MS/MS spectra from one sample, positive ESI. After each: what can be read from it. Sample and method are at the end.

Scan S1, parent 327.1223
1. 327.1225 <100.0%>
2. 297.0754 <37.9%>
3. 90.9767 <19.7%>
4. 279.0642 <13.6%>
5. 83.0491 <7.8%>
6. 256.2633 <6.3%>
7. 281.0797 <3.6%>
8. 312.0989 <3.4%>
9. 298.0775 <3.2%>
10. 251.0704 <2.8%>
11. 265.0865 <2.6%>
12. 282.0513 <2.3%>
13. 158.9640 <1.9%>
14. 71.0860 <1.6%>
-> Likely formula C19H18O5 ([M+H]+, ion C19H19O5+). tR 1125 s.
Peak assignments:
327.1225 C19H19O5+ (precursor)
297.0754 C17H13O5+ (loss of C2H6)
281.0797 C17H13O4+ (loss of C2H6O)
279.0642 C17H11O4+ (loss of C2H8O)
265.0865 C17H13O3+ (loss of C2H6O2)
251.0704 C16H11O3+ (loss of C3H8O2)
83.0491 C5H7O+
71.0860 C5H11+

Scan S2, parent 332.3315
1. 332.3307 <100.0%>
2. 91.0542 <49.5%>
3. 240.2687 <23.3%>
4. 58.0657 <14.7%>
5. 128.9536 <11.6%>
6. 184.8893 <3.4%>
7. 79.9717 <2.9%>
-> Benzyl-dimethyl-tetradecylammonium, CCCCCCCCCCCCCC[N+](C)(C)Cc1ccccc1 or a close isomer (C23H42N, [M]+). Class: Benzene and substituted derivatives. tR 1144 s.
Peak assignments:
332.3307 C23H42N+ (precursor)
240.2687 C16H34N+ (loss of C7H8)
91.0542 C7H7+
58.0657 C3H8N+
Structure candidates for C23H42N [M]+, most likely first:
Benzyl-dimethyl-tetradecylammonium, CCCCCCCCCCCCCC[N+](C)(C)Cc1ccccc1, p=0.95
not listed, p=0.05

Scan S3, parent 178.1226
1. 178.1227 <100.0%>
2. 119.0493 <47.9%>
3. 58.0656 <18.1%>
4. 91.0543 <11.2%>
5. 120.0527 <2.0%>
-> Composition C11H16NO+; not identified further. Class: Benzene and substituted derivatives. tR 1132 s.
Peak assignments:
178.1227 C11H16NO+ (precursor)
119.0493 C8H7O+ (loss of C3H9N)
91.0543 C7H7+ (loss of C4H9NO)
58.0656 C3H8N+
Structure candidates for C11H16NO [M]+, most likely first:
(3-formylphenyl)methyl-trimethylazanium, C[N+](C)(C)Cc1cccc(C=O)c1, p=0.34
(2-formylphenyl)methyl-trimethylazanium, C[N+](C)(C)Cc1ccccc1C=O, p=0.27
trimethyl(phenacyl)azanium, C[N+](C)(C)CC(=O)c1ccccc1, p=0.16
(4-formylphenyl)methyl-trimethylazanium, C[N+](C)(C)Cc1ccc(C=O)cc1, p=0.04
not listed, p=0.19

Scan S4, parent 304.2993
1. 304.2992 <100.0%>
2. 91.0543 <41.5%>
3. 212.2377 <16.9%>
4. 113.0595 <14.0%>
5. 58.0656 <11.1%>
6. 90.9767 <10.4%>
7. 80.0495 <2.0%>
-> Benzododecinium, CCCCCCCCCCCC[N+](C)(C)Cc1ccccc1 or a close isomer (C21H38N, [M]+). Class: Benzene and substituted derivatives. tR 1135 s.
Peak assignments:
304.2992 C21H38N+ (precursor)
212.2377 C14H30N+ (loss of C7H8)
91.0543 C7H7+
80.0495 C5H6N+
58.0656 C3H8N+
Structure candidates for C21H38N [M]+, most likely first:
Benzododecinium, CCCCCCCCCCCC[N+](C)(C)Cc1ccccc1, p=0.99
not listed, p=0.01

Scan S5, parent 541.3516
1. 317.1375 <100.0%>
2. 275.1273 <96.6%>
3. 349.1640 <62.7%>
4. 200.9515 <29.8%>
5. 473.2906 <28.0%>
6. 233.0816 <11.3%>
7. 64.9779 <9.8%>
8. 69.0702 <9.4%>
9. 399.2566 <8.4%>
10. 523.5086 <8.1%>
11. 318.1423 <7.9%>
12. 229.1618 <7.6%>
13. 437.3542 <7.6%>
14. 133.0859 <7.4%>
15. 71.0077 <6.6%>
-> Likely formula C33H48O6 ([M+H]+, ion C33H49O6+). tR 1141 s.
Peak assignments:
473.2906 C28H41O6+ (loss of C5H8)
349.1640 C19H25O6+
317.1375 C18H21O5+
275.1273 C16H19O4+
233.0816 C13H13O4+
69.0702 C5H9+
Structure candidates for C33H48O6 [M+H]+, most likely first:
C=C(C)C(CC=C(C)C)CC1(CC=C(C)C)C(=O)C(C(CCC)CC(=O)OC)=C(O)C2=C1OC(C)C(C)C2=O, p=0.12
C=C(C)C1CC(CC2(CC=C(C)C)C(=O)C(C(CCC)CC(=O)OC)=C3OC(C)C(C)C(=O)C3=C2O)C1(C)C (in silico), p=0.03
C=C(C)CCC(CC1(CC=C(C)C)C(=O)C(C(CCC)CC(=O)OC)=C2OC(C)C(C)C(=O)C2=C1O)C(=C)C (in silico), p=0.03
not listed, p=0.82

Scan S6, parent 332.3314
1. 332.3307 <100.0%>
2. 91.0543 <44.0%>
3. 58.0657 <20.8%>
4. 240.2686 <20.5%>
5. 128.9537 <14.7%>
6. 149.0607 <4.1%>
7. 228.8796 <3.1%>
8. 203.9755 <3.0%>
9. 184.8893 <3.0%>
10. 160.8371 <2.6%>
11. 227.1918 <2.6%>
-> Benzyl-dimethyl-tetradecylammonium, CCCCCCCCCCCCCC[N+](C)(C)Cc1ccccc1 or a close isomer (C23H42N, [M]+). Class: Benzene and substituted derivatives. tR 1131 s.
Peak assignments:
332.3307 C23H42N+ (precursor)
240.2686 C16H34N+ (loss of C7H8)
91.0543 C7H7+
58.0657 C3H8N+
Structure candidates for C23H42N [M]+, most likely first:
Benzyl-dimethyl-tetradecylammonium, CCCCCCCCCCCCCC[N+](C)(C)Cc1ccccc1, p=0.93
not listed, p=0.07

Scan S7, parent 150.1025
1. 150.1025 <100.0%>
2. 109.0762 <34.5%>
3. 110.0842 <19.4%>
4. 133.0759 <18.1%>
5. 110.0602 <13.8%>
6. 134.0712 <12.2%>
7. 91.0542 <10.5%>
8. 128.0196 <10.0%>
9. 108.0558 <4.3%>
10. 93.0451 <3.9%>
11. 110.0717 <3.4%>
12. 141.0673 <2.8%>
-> Composition C8H12N3+; not identified further. tR 1133 s.
Peak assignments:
150.1025 C8H12N3+ (precursor)
134.0712 C7H8N3+ (loss of CH4)
133.0759 C8H9N2+ (loss of NH3)
110.0717 C5H8N3+ (loss of C3H4)
109.0762 C6H9N2+ (loss of C2H3N)
108.0558 C5H6N3+ (loss of C3H6)
93.0451 C5H5N2+ (loss of C3H7N)
91.0542 C7H7+ (loss of CH5N3)

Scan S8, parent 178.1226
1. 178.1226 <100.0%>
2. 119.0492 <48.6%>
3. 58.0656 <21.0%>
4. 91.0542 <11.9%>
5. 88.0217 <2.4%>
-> Composition C11H16NO+; not identified further. Class: Benzene and substituted derivatives. tR 1143 s.
Peak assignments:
178.1226 C11H16NO+ (precursor)
119.0492 C8H7O+ (loss of C3H9N)
91.0542 C7H7+ (loss of C4H9NO)
58.0656 C3H8N+
Structure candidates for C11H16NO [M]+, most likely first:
(3-formylphenyl)methyl-trimethylazanium, C[N+](C)(C)Cc1cccc(C=O)c1, p=0.34
(2-formylphenyl)methyl-trimethylazanium, C[N+](C)(C)Cc1ccccc1C=O, p=0.27
trimethyl(phenacyl)azanium, C[N+](C)(C)CC(=O)c1ccccc1, p=0.16
(4-formylphenyl)methyl-trimethylazanium, C[N+](C)(C)Cc1ccc(C=O)cc1, p=0.04
not listed, p=0.19

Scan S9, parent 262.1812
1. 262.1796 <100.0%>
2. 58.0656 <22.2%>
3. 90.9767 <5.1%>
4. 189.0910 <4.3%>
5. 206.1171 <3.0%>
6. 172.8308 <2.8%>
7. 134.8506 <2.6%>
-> Composition C16H24NO2+; not identified further. tR 1144 s.
Peak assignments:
262.1796 C16H24NO2+ (precursor)
206.1171 C12H16NO2+ (loss of C4H8)
189.0910 C12H13O2+ (loss of C4H11N)
58.0656 C3H8N+
Structure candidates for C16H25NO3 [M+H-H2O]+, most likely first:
Axomadol, COc1cccc(C2(O)CC(O)CCC2CN(C)C)c1, p=0.13
not listed, p=0.87

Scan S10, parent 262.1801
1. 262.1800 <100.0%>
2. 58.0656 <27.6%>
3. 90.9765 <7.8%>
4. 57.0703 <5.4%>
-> Composition C16H24NO2+; not identified further. tR 1133 s.
Peak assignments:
262.1800 C16H24NO2+ (precursor)
58.0656 C3H8N+
57.0703 C4H9+

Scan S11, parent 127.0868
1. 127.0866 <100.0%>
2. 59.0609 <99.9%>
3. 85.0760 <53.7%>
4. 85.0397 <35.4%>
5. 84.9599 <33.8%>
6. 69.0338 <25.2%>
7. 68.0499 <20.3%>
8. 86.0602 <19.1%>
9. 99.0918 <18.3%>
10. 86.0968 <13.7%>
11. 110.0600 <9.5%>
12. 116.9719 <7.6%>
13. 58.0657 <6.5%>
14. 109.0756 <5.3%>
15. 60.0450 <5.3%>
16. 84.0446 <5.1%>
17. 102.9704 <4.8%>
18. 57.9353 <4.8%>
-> Composition C6H11N2O+; not identified further. tR 1140 s.
Peak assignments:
127.0866 C6H11N2O+ (precursor)
110.0600 C6H8NO+ (loss of NH3)
109.0756 C6H9N2+ (loss of H2O)
99.0918 C5H11N2+ (loss of CO)
86.0602 C4H8NO+ (loss of C2H3N)
85.0760 C4H9N2+ (loss of C2H2O)
85.0397 C3H5N2O+ (loss of C3H6)
84.0446 C4H6NO+ (loss of C2H5N)
69.0338 C4H5O+ (loss of C2H6N2)
68.0499 C4H6N+ (loss of C2H5NO)
60.0450 C2H6NO+ (loss of C4H5N)
59.0609 C2H7N2+ (loss of C4H4O)
58.0657 C3H8N+ (loss of C3H3NO)

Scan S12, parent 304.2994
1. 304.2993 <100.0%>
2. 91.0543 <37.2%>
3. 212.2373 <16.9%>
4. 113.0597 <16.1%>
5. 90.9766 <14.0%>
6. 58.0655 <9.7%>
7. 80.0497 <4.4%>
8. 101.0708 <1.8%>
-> Benzododecinium, CCCCCCCCCCCC[N+](C)(C)Cc1ccccc1 or a close isomer (C21H38N, [M]+). Class: Benzene and substituted derivatives. tR 1146 s.
Peak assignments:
304.2993 C21H38N+ (precursor)
212.2373 C14H30N+ (loss of C7H8)
91.0543 C7H7+
80.0497 C5H6N+
58.0655 C3H8N+
Structure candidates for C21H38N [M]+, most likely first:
Benzododecinium, CCCCCCCCCCCC[N+](C)(C)Cc1ccccc1, p=0.99
not listed, p=0.01

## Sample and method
Acquired on: Q-Exactive plus
Study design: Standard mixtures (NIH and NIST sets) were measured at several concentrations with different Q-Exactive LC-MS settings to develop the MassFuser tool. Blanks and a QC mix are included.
Dose: concentration level 1
Material: NIH standard mixture
Method: MS1 resolution 17K, TOP4
Run type: standard
Dataset: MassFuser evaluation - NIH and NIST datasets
